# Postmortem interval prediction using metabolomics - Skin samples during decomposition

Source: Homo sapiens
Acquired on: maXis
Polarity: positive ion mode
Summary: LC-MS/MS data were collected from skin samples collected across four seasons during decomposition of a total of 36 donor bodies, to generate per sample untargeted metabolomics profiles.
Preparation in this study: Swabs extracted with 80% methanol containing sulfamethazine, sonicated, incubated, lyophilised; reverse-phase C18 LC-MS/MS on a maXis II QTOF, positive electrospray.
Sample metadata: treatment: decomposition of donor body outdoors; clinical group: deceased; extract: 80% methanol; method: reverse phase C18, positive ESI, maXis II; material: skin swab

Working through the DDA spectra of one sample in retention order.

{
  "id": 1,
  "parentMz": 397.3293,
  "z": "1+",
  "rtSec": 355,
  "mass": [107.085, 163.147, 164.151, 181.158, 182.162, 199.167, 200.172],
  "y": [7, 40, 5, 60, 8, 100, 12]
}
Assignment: Peaks explained: 199.167 C12H23O2+, 181.158 C12H21O+. Composition C24H45O4+; not identified further. Likely class: Lactones.

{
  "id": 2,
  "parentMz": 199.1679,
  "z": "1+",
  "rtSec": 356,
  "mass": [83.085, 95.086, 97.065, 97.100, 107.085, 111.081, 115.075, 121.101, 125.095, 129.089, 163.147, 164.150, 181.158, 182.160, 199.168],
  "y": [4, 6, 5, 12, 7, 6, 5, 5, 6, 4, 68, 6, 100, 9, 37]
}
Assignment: Neutral losses: H2O (water) to 181.158, H4O2 (two waters) to 163.147. Neutral formula C12H22O2 ([M+H]+); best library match gamma-Dodecalactone, SMILES CCCCCCCCC1CCC(=O)O1.

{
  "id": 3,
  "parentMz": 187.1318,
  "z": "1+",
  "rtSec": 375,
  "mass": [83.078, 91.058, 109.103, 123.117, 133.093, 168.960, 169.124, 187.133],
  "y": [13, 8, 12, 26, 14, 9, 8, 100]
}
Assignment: Fragments: 169.124 C10H17O2+, 123.117 C9H15+, 109.103 C8H13+. Ion C10H19O3+, likely [M+H]+ of C10H18O3; structure open.
Possible structures for C10H18O3 [M+H]+ (probability): Cyclobutyrol, CCC(C(=O)O)C1(O)CCCCC1 0.27 | 2,6-dihydroxy-3,3,5,5-tetramethylcyclohexan-1-one, CC1(C)CC(C)(C)C(O)C(=O)C1O 0.04 | 2,5-dimethyl-4-oxooctanoic acid, CCCC(C)C(=O)CC(C)C(=O)O 0.03 | not listed 0.66

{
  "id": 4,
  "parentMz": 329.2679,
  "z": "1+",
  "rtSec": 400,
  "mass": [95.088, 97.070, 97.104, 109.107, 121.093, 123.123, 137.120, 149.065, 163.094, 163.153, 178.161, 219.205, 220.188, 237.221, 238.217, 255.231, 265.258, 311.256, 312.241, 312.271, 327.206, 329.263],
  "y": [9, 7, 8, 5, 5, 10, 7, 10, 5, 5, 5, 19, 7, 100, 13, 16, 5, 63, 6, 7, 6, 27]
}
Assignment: Ion C19H37O4+, likely [M+H]+ of C19H36O4; structure open.

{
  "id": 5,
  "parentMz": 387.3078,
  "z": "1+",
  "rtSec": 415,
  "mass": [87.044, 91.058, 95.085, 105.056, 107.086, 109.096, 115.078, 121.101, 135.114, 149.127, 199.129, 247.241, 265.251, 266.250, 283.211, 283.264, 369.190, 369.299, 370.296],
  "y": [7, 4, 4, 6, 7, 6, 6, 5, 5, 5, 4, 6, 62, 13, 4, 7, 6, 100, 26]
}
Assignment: Assigned ions: 369.299 C22H41O4+, 283.264 C18H35O2+, 265.251 C18H33O+, 107.086 C8H11+, 105.056 C4H9O3+, 87.044 C4H7O2+. Ion C22H43O5+, likely [M+H]+ of C22H42O5; structure open. Likely class: Fatty Acyls.

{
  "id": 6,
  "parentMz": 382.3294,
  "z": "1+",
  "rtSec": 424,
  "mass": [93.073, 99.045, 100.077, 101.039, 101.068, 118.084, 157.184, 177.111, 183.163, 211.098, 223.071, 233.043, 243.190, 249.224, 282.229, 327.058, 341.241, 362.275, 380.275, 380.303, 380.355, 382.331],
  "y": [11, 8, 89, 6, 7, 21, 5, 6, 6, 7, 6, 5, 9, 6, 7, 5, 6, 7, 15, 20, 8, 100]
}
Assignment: Fragment formulas: 101.039 C8H5+, 100.077 C5H10NO+, 99.045 C5H7O2+. Composition C23H44NO3+; not identified further.

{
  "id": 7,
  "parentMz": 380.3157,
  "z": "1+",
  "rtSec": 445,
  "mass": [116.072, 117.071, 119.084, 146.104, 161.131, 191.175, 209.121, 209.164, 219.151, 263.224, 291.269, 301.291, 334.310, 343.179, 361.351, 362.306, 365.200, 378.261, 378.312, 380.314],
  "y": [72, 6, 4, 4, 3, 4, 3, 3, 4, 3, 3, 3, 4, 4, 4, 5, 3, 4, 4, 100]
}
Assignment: Fragment formulas: 362.306 C23H40NO2+, 117.071 C9H9+, 116.072 C5H10NO2+. Ion C23H42NO3+, likely [M+H]+ of C23H41NO3; structure open.

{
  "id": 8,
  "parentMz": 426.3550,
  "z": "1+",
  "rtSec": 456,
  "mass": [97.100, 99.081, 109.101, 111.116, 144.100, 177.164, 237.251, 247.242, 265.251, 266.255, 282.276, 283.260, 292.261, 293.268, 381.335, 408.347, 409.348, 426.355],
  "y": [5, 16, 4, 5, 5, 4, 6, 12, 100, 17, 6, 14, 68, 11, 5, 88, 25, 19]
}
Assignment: Fragment formulas: 408.347 C25H46NO3+, 292.261 C19H34NO+, 282.276 C18H36NO+, 265.251 C18H33O+, 247.242 C18H31+, 99.081 C6H11O+. Composition C25H48NO4+; not identified further.
